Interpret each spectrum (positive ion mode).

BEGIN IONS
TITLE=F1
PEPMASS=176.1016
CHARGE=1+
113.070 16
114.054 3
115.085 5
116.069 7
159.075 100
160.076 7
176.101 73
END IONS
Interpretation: Putatively Citrulline (C6H13N3O3, [M+H]+): NC(=O)NCCCC(N)C(=O)O. Class: Organic acids and derivatives > Carboxylic acids and derivatives. Elutes at 0.3 min.
Peak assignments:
  m/z 113.070 C5H9N2O+ (CH5NO2 lost)
  m/z 114.054 C5H8NO2+ (CH6N2O lost)
  m/z 115.085 C5H11N2O+ (CH3NO2 lost)
  m/z 116.069 C5H10NO2+ (piece *CCCC(N)C(=O)O)
  m/z 159.075 C6H11N2O3+ (NH3 lost)
  m/z 176.101 C6H14N3O3+ precursor

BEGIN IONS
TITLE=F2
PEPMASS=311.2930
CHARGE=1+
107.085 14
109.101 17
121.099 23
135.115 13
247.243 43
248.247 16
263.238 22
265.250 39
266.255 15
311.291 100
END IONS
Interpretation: Likely formula C20H38O2 ([M+H]+, ion C20H39O2+). Class: Fatty Acyls. Estimated probability 0.93. Elutes at 0.3 min.
Peak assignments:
  m/z 107.085 C8H11+
  m/z 109.101 C8H13+
  m/z 247.243 C18H31+ (C2H8O2 lost)
  m/z 263.238 C18H31O+ (C2H8O lost)
  m/z 265.250 C18H33O+ (C2H6O lost)
  m/z 311.291 C20H39O2+ precursor

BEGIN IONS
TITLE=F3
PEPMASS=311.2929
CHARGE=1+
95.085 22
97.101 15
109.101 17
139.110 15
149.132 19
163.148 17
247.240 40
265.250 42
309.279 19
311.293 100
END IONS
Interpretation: C20H38O2, [M+H]+: FA 18:1 ethyl ester or an isomer (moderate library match). Class: fatty acid ester. Elutes at 0.3 min.
Peak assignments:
  m/z 95.085 C7H11+
  m/z 97.101 C7H13+
  m/z 109.101 C8H13+
  m/z 139.110 C9H15O+ (C11H24O lost)
  m/z 149.132 C11H17+ (C9H22O2 lost)
  m/z 163.148 C12H19+ (C8H20O2 lost)
  m/z 247.240 C18H31+ (C2H8O2 lost)
  m/z 265.250 C18H33O+ (C2H6O lost)
  m/z 311.293 C20H39O2+ precursor

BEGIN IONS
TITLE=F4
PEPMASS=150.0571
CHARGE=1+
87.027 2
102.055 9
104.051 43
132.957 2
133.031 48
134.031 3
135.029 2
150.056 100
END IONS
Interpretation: [M+H]+ of C5H11NO2S: Methionine, CSCCC(N)C(=O)O. Class: Carboxylic acids and derivatives. Estimated probability 0.91. Elutes at 0.4 min.
Peak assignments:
  m/z 87.027 C4H7S+ (CH5NO2 lost)
  m/z 102.055 C4H8NO2+ (CH4S lost)
  m/z 104.051 C4H10NS+ (CH2O2 lost)
  m/z 133.031 C5H9O2S+ (NH3 lost)
  m/z 150.056 C5H12NO2S+ precursor
Chance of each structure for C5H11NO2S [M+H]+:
  Methionine, CSCCC(N)C(=O)O, p=0.91
  not listed, p=0.09

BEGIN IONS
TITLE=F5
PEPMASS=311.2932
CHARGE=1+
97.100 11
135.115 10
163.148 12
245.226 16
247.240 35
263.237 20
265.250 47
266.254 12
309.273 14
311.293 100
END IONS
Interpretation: The ion is C20H39O2+. Class: Fatty Acyls. Estimated probability 1.00. Elutes at 0.8 min.
Peak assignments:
  m/z 97.100 C7H13+
  m/z 135.115 C10H15+ (C10H24O2 lost)
  m/z 163.148 C12H19+ (C8H20O2 lost)
  m/z 245.226 C18H29+ (C2H10O2 lost)
  m/z 247.240 C18H31+ (C2H8O2 lost)
  m/z 263.237 C18H31O+ (C2H8O lost)
  m/z 265.250 C18H33O+ (C2H6O lost)
  m/z 311.293 C20H39O2+ precursor

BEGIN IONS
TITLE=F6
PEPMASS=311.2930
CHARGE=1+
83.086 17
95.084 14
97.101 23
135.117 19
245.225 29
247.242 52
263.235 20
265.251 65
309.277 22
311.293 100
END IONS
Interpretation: Level 3: C20H38O2 | [M+H]+ | FA 18:1 ethyl ester or isomer. Compound class: fatty acid ester. Elutes at 0.9 min.
Peak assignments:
  m/z 83.086 C6H11+
  m/z 95.084 C7H11+
  m/z 97.101 C7H13+
  m/z 135.117 C10H15+ (C10H24O2 lost)
  m/z 247.242 C18H31+ (C2H8O2 lost)
  m/z 265.251 C18H33O+ (C2H6O lost)
  m/z 311.293 C20H39O2+ precursor

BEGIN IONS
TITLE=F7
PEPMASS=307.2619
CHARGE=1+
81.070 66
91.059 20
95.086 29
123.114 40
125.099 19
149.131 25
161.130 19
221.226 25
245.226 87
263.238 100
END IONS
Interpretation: The ion is C20H35O2+. Estimated probability 0.92. Elutes at 1.1 min.
Peak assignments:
  m/z 81.070 C6H9+
  m/z 95.086 C7H11+
  m/z 149.131 C11H17+ (C9H18O2 lost)
  m/z 221.226 C16H29+ (C4H6O2 lost)
  m/z 245.226 C18H29+ (C2H6O2 lost)
  m/z 263.238 C18H31O+ (C2H4O lost)

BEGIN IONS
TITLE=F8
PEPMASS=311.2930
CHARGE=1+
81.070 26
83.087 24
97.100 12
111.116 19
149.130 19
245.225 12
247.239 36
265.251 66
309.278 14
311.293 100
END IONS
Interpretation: [M+H]+ of FA 18:1 ethyl ester, C20H38O2. Estimated probability 0.90. Elutes at 1.1 min.
Peak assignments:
  m/z 81.070 C6H9+
  m/z 83.087 C6H11+
  m/z 97.100 C7H13+
  m/z 111.116 C8H15+
  m/z 245.225 C18H29+ (C2H10O2 lost)
  m/z 265.251 C18H33O+ (C2H6O lost)
  m/z 311.293 C20H39O2+ precursor

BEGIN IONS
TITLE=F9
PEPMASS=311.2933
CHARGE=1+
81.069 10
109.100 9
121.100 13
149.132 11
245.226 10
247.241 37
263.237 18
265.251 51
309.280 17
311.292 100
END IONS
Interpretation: Tentative: FA 18:1 ethyl ester (C20H38O2, [M+H]+). Class: fatty acid ester. Elutes at 1.4 min.
Peak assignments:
  m/z 81.069 C6H9+
  m/z 109.100 C8H13+
  m/z 121.100 C9H13+ (C11H26O2 lost)
  m/z 149.132 C11H17+ (C9H22O2 lost)
  m/z 247.241 C18H31+ (C2H8O2 lost)
  m/z 265.251 C18H33O+ (C2H6O lost)
  m/z 311.292 C20H39O2+ precursor

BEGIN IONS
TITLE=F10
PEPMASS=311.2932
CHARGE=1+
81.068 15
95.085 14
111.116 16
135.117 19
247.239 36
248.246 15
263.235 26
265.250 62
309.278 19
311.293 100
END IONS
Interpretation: [M+H]+ of FA 18:1 ethyl ester, C20H38O2. Estimated probability 0.91. Elutes at 1.4 min.
Peak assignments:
  m/z 81.068 C6H9+
  m/z 95.085 C7H11+
  m/z 111.116 C8H15+
  m/z 135.117 C10H15+ (C10H24O2 lost)
  m/z 247.239 C18H31+ (C2H8O2 lost)
  m/z 263.235 C18H31O+ (C2H8O lost)
  m/z 265.250 C18H33O+ (C2H6O lost)
  m/z 311.293 C20H39O2+ precursor

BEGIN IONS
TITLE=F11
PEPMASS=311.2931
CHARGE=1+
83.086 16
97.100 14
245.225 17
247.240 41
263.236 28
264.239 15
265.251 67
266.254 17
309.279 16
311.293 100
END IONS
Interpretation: Likely formula C20H38O2 ([M+H]+, ion C20H39O2+). Class: Fatty Acyls. Estimated probability 0.93. Elutes at 1.4 min.
Peak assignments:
  m/z 83.086 C6H11+
  m/z 97.100 C7H13+
  m/z 245.225 C18H29+ (C2H10O2 lost)
  m/z 247.240 C18H31+ (C2H8O2 lost)
  m/z 263.236 C18H31O+ (C2H8O lost)
  m/z 265.251 C18H33O+ (C2H6O lost)
  m/z 311.293 C20H39O2+ precursor

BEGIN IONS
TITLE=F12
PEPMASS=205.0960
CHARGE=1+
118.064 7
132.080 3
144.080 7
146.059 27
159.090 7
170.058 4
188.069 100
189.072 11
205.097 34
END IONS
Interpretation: [M+H]+, C11H12N2O2, NC(Cc1c[nH]c2ccccc12)C(=O)O, Tryptophan [level 2] The isomer O=C(O)CNCc1c[nH]c2ccccc12 fits about as well. Compound class: Organoheterocyclic compounds > Indoles and derivatives. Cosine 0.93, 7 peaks. Elutes at 1.8 min.
Peak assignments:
  m/z 118.064 C8H8N+ (C3H5NO2 lost)
  m/z 132.080 C9H10N+ (C2H3NO2 lost)
  m/z 144.080 C10H10N+ (CH3NO2 lost)
  m/z 146.059 C9H8NO+ (C2H5NO lost)
  m/z 159.090 C10H11N2+ (CH2O2 lost)
  m/z 170.058 C11H8NO+ (H2O + NH3 lost)
  m/z 188.069 C11H10NO2+ (NH3 lost)
  m/z 205.097 C11H13N2O2+ precursor

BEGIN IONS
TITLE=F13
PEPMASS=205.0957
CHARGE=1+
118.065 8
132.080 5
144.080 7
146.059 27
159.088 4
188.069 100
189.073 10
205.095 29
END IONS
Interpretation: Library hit: Tryptophan; C11H12N2O2; [M+H]+; NC(Cc1c[nH]c2ccccc12)C(=O)O. Ambiguous: O=C(O)CNCc1c[nH]c2ccccc12 fits too. Belongs to Indoles and derivatives. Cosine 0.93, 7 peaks. Elutes at 1.8 min.
Peak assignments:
  m/z 118.065 C8H8N+ (C3H5NO2 lost)
  m/z 132.080 C9H10N+ (C2H3NO2 lost)
  m/z 144.080 C10H10N+ (CH3NO2 lost)
  m/z 146.059 C9H8NO+ (C2H5NO lost)
  m/z 188.069 C11H10NO2+ (NH3 lost)
  m/z 205.095 C11H13N2O2+ precursor

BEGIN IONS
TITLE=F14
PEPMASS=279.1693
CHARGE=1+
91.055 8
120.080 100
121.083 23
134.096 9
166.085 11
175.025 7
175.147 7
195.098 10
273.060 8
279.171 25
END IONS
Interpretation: Likely formula C15H22N2O3 ([M+H]+, ion C15H23N2O3+). Class: Carboxylic acids and derivatives. Estimated probability 0.93. Elutes at 2.6 min.
Peak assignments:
  m/z 91.055 C7H7+ (C8H16N2O3 lost)
  m/z 120.080 C8H10N+ (C7H13NO3 lost)
  m/z 134.096 C9H12N+ (C6H11NO3 lost)
  m/z 166.085 C9H12NO2+ (C6H11NO lost)
  m/z 175.147 C13H19+ (C2H4N2O3 lost)
  m/z 279.171 C15H23N2O3+ precursor

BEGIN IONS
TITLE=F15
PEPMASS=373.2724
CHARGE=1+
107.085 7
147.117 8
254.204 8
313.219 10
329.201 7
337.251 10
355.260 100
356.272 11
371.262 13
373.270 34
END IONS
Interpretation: The ion is C24H37O3+. Class: Steroids and steroid derivatives. Estimated probability 0.94. Elutes at 4.7 min.
Peak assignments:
  m/z 107.085 C8H11+
  m/z 147.117 C11H15+
  m/z 313.219 C21H29O2+ (C3H8O lost)
  m/z 337.251 C24H33O+ (2 H2O lost)
  m/z 355.260 C24H35O2+ (H2O lost)
  m/z 373.270 C24H37O3+ precursor

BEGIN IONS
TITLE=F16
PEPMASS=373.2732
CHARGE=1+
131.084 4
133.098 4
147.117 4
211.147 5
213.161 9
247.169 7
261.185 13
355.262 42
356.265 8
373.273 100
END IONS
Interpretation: The ion is C24H37O3+. Class: Steroids and steroid derivatives. Estimated probability 0.99. Elutes at 4.9 min.
Peak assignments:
  m/z 131.084 C10H11+
  m/z 147.117 C11H15+
  m/z 211.147 C16H19+ (C8H18O3 lost)
  m/z 247.169 C16H23O2+ (C8H14O lost)
  m/z 261.185 C17H25O2+ (C7H12O lost)
  m/z 355.262 C24H35O2+ (H2O lost)
  m/z 373.273 C24H37O3+ precursor

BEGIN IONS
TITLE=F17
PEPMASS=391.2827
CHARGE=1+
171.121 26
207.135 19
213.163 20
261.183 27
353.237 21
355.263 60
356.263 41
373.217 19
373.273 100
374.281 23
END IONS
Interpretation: The ion is C24H39O4+. Estimated probability 0.92. Elutes at 4.9 min.
Peak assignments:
  m/z 213.163 C16H21+ (C8H18O4 lost)
  m/z 261.183 C17H25O2+ (C7H14O2 lost)
  m/z 355.263 C24H35O2+ (2 H2O lost)
  m/z 373.273 C24H37O3+ (H2O lost)

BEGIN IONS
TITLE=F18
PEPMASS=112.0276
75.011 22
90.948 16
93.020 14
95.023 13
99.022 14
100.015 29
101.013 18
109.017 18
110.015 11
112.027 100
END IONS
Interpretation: Unknown. Elutes at 5.0 min.

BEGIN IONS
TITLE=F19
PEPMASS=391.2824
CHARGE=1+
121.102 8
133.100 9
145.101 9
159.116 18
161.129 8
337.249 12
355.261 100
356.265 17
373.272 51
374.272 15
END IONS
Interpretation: The ion is C24H39O4+. Class: Steroids and steroid derivatives. Estimated probability 1.00. Elutes at 5.0 min.
Peak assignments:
  m/z 121.102 C9H13+
  m/z 133.100 C10H13+
  m/z 145.101 C11H13+
  m/z 159.116 C12H15+
  m/z 337.249 C24H33O+ (3 H2O lost)
  m/z 355.261 C24H35O2+ (2 H2O lost)
  m/z 373.272 C24H37O3+ (H2O lost)

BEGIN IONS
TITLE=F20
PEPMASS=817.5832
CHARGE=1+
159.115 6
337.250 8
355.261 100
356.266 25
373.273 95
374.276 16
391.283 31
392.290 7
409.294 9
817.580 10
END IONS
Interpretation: The ion is C48H81O10+. Class: Steroids and steroid derivatives. Estimated probability 1.00. Elutes at 5.0 min.
Peak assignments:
  m/z 159.115 C12H15+
  m/z 337.250 C24H33O+
  m/z 355.261 C24H35O2+
  m/z 373.273 C24H37O3+
  m/z 391.283 C24H39O4+
  m/z 409.294 C24H41O5+
  m/z 817.580 C48H81O10+ precursor

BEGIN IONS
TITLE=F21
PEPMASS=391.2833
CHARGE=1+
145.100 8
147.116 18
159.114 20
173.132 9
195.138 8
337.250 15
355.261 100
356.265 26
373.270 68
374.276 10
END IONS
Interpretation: The ion is C24H39O4+. Class: Steroids and steroid derivatives. Estimated probability 1.00. Elutes at 5.0 min.
Peak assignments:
  m/z 145.100 C11H13+
  m/z 147.116 C11H15+
  m/z 173.132 C13H17+
  m/z 195.138 C12H19O2+ (C12H20O2 lost)
  m/z 337.250 C24H33O+ (3 H2O lost)
  m/z 355.261 C24H35O2+ (2 H2O lost)
  m/z 373.270 C24H37O3+ (H2O lost)

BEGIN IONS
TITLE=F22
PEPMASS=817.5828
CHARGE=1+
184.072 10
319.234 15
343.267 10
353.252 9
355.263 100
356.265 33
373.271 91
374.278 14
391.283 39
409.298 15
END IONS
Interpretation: Tentative composition C48H81O10+. Estimated probability 0.89. Elutes at 5.1 min.
Peak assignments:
  m/z 353.252 C17H37O7+
  m/z 355.263 C24H35O2+
  m/z 373.271 C24H37O3+
  m/z 391.283 C24H39O4+
  m/z 409.298 C24H41O5+

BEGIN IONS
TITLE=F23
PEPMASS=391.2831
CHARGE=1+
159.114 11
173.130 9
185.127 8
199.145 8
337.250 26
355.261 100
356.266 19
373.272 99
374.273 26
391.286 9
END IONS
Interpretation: The ion is C24H39O4+. Class: Steroids and steroid derivatives. Estimated probability 1.00. Elutes at 5.1 min.
Peak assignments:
  m/z 173.130 C13H17+
  m/z 337.250 C24H33O+ (3 H2O lost)
  m/z 355.261 C24H35O2+ (2 H2O lost)
  m/z 373.272 C24H37O3+ (H2O lost)
  m/z 391.286 C24H39O4+ precursor

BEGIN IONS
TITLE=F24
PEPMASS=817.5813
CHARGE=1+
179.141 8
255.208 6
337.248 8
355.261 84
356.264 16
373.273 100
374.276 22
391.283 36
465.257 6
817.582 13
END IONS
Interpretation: The ion is C48H81O10+. Class: Steroids and steroid derivatives. Estimated probability 1.00. Elutes at 5.1 min.
Peak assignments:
  m/z 255.208 C19H27+
  m/z 355.261 C24H35O2+
  m/z 373.273 C24H37O3+
  m/z 391.283 C24H39O4+
  m/z 817.582 C48H81O10+ precursor

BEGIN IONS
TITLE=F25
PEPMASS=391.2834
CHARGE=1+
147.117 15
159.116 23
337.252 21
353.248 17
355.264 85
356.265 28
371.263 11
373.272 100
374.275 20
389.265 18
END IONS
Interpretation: The ion is C24H39O4+. Class: Steroids and steroid derivatives. Estimated probability 1.00. Elutes at 5.2 min.
Peak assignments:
  m/z 147.117 C11H15+
  m/z 159.116 C12H15+
  m/z 337.252 C24H33O+ (3 H2O lost)
  m/z 355.264 C24H35O2+ (2 H2O lost)
  m/z 373.272 C24H37O3+ (H2O lost)

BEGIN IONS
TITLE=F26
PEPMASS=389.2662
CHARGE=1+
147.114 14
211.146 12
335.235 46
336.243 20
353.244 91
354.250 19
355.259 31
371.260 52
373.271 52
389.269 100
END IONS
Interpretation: The ion is C24H37O4+. Class: Steroids and steroid derivatives. Estimated probability 0.96. Elutes at 5.2 min.
Peak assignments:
  m/z 211.146 C16H19+ (C8H18O4 lost)
  m/z 335.235 C24H31O+ (3 H2O lost)
  m/z 353.244 C24H33O2+ (2 H2O lost)
  m/z 371.260 C24H35O3+ (H2O lost)
  m/z 389.269 C24H37O4+ precursor
Chance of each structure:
  3,12-Diketocholanic acid, CC(CCC(=O)O)C1CCC2C3CCC4CC(=O)CCC4(C)C3CC(=O)C12C as [M+H]+, p=0.25
  3,7-Diketocholanic acid, CC(CCC(=O)O)C1CCC2C3C(=O)CC4CC(=O)CCC4(C)C3CCC12C as [M+H]+, p=0.08
  7-Ketodeoxycholic acid, CC(CCC(=O)O)C1CCC2C3C(=O)CC4CC(O)CCC4(C)C3CC(O)C12C as [M+H-H2O]+, p=0.04
  not listed, p=0.63

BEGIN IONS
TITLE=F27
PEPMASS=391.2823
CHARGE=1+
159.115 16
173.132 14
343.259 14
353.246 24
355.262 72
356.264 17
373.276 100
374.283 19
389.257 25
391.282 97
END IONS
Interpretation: The ion is C24H39O4+. Class: Steroids and steroid derivatives. Estimated probability 0.96. Elutes at 5.2 min.
Peak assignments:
  m/z 173.132 C13H17+
  m/z 355.262 C24H35O2+ (2 H2O lost)
  m/z 373.276 C24H37O3+ (H2O lost)
  m/z 391.282 C24H39O4+ precursor

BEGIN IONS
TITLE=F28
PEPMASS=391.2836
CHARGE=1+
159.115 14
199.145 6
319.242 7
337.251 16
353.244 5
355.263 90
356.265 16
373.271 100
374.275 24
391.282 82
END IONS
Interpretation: The ion is C24H39O4+. Class: Steroids and steroid derivatives. Estimated probability 1.00. Elutes at 5.3 min.
Peak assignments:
  m/z 159.115 C12H15+
  m/z 319.242 C24H31+ (H8O4 lost)
  m/z 337.251 C24H33O+ (3 H2O lost)
  m/z 355.263 C24H35O2+ (2 H2O lost)
  m/z 373.271 C24H37O3+ (H2O lost)
  m/z 391.282 C24H39O4+ precursor

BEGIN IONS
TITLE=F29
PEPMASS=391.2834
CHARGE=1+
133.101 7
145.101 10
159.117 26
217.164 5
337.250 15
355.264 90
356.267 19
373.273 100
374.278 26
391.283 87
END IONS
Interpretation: The ion is C24H39O4+. Class: Steroids and steroid derivatives. Estimated probability 0.96. Elutes at 5.3 min.
Peak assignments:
  m/z 133.101 C10H13+
  m/z 145.101 C11H13+
  m/z 159.117 C12H15+
  m/z 337.250 C24H33O+ (3 H2O lost)
  m/z 355.264 C24H35O2+ (2 H2O lost)
  m/z 373.273 C24H37O3+ (H2O lost)
  m/z 391.283 C24H39O4+ precursor

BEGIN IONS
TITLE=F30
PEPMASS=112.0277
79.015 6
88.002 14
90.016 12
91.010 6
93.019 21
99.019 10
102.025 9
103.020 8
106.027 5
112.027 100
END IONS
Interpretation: Unassigned. Elutes at 5.5 min.

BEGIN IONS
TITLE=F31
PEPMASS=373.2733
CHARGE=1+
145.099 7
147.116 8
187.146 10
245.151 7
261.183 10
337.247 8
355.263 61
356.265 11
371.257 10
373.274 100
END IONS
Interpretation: The ion is C24H37O3+. Class: Steroids and steroid derivatives. Possibly formed in the source. Estimated probability 0.98. Elutes at 5.6 min.
Peak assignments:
  m/z 147.116 C11H15+
  m/z 187.146 C14H19+ (C10H18O3 lost)
  m/z 261.183 C17H25O2+ (C7H12O lost)
  m/z 355.263 C24H35O2+ (H2O lost)
  m/z 373.274 C24H37O3+ precursor

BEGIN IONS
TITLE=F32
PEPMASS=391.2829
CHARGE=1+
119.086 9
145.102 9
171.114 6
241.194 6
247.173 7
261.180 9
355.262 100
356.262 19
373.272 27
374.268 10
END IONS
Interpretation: The ion is C24H39O4+. Class: Steroids and steroid derivatives. Estimated probability 0.99. Elutes at 5.6 min.
Peak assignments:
  m/z 119.086 C9H11+
  m/z 145.102 C11H13+
  m/z 241.194 C18H25+ (C6H14O4 lost)
  m/z 355.262 C24H35O2+ (2 H2O lost)
  m/z 373.272 C24H37O3+ (H2O lost)

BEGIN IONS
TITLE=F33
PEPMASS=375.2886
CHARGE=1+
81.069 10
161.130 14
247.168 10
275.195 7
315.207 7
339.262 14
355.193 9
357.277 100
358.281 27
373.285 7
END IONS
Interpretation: The ion is C24H39O3+. Class: Steroids and steroid derivatives. Estimated probability 0.99. Elutes at 5.9 min.
Peak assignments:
  m/z 81.069 C6H9+
  m/z 247.168 C16H23O2+ (C8H16O lost)
  m/z 357.277 C24H37O2+ (H2O lost)

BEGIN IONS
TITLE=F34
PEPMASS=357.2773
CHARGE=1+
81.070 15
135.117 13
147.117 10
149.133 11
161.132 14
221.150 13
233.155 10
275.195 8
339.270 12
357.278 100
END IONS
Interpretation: The ion is C24H37O2+. Estimated probability 0.92. Elutes at 5.9 min.
Peak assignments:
  m/z 81.070 C6H9+
  m/z 135.117 C10H15+
  m/z 147.117 C11H15+
  m/z 149.133 C11H17+
  m/z 161.132 C12H17+ (C12H20O2 lost)
  m/z 233.155 C15H21O2+ (C9H16 lost)
  m/z 339.270 C24H35O+ (H2O lost)
  m/z 357.278 C24H37O2+ precursor

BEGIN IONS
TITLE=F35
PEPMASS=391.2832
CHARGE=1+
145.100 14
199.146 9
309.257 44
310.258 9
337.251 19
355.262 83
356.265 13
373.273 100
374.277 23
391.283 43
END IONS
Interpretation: Level 2: 12-Ketolithocholic acid | C24H38O4 | [M+H]+ | CC(CCC(=O)O)C1CCC2C3CCC4CC(O)CCC4(C)C3CC(=O)C12C. (Lipids and lipid-like molecules > Steroids and steroid derivatives). Elutes at 6.3 min.
Peak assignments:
  m/z 145.100 C11H13+
  m/z 309.257 C23H33+ (CH6O4 lost)
  m/z 337.251 C24H33O+ (3 H2O lost)
  m/z 355.262 C24H35O2+ (2 H2O lost)
  m/z 373.273 C24H37O3+ (H2O lost)
  m/z 391.283 C24H39O4+ precursor

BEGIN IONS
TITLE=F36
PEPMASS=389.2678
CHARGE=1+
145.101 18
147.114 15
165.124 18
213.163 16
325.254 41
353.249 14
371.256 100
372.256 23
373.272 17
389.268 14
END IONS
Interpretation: The ion is C24H37O4+. Estimated probability 0.97. Elutes at 6.4 min.
Peak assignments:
  m/z 145.101 C11H13+
  m/z 213.163 C16H21+ (C8H16O4 lost)
  m/z 325.254 C23H33O+ (CH2O2 + H2O lost)
  m/z 353.249 C24H33O2+ (2 H2O lost)
  m/z 371.256 C24H35O3+ (H2O lost)
  m/z 389.268 C24H37O4+ precursor
Chance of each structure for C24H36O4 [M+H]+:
  3,12-Diketocholanic acid, CC(CCC(=O)O)C1CCC2C3CCC4CC(=O)CCC4(C)C3CC(=O)C12C, p=0.11
  3alpha-Hydroxy-12-oxo-5beta-chol-8-en-24-oic Acid, CC(CCC(=O)O)C1CCC2C3=C(CC(=O)C21C)C1(C)CCC(O)CC1CC3, p=0.05
  7,12-Dioxo-5beta-cholan-24-oic acid, CC(CCC(=O)O)C1CCC2C3C(=O)CC4CCCCC4(C)C3CC(=O)C12C, p=0.03
  not listed, p=0.81

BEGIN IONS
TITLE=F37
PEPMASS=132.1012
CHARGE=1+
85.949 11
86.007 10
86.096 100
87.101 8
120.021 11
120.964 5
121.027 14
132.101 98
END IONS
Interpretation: Likely formula C6H13NO2 ([M+H]+, ion C6H14NO2+). Class: Carboxylic acids and derivatives. Estimated probability 0.97. Elutes at 7.2 min.
Peak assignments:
  m/z 86.096 C5H12N+ (CH2O2 lost)
  m/z 132.101 C6H14NO2+ precursor
Chance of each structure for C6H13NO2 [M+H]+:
  Leucine, CC(C)CC(N)C(=O)O, p=0.27
  Isoleucine, CCC(C)C(N)C(=O)O, p=0.08
  not listed, p=0.65

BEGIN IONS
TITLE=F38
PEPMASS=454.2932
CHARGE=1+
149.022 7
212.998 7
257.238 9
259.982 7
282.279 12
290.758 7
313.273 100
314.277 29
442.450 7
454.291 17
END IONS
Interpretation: Fragments are those of a lysophosphatidylethanolamine. Mass fits LPE 16:0, C21H44NO7P, as [M+H]+. Elutes at 7.3 min.
Peak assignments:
  m/z 149.022 C8H5O3+
  m/z 282.279 C18H36NO+ (C3H9O6P lost)
  m/z 313.273 C19H37O3+ (C2H8NO4P lost)
  m/z 454.291 C21H45NO7P+ precursor

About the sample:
Organism or sample type: Mus musculus
MS platform: maXis
Study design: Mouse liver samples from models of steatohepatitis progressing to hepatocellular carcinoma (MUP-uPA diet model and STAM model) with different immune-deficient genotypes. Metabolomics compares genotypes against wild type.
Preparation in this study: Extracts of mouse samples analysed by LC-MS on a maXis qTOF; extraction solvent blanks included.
This injection: model: MUP-uPA; genotype: wild type
Data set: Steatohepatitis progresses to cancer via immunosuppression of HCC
Tags: HCC, NAFLD, NASH
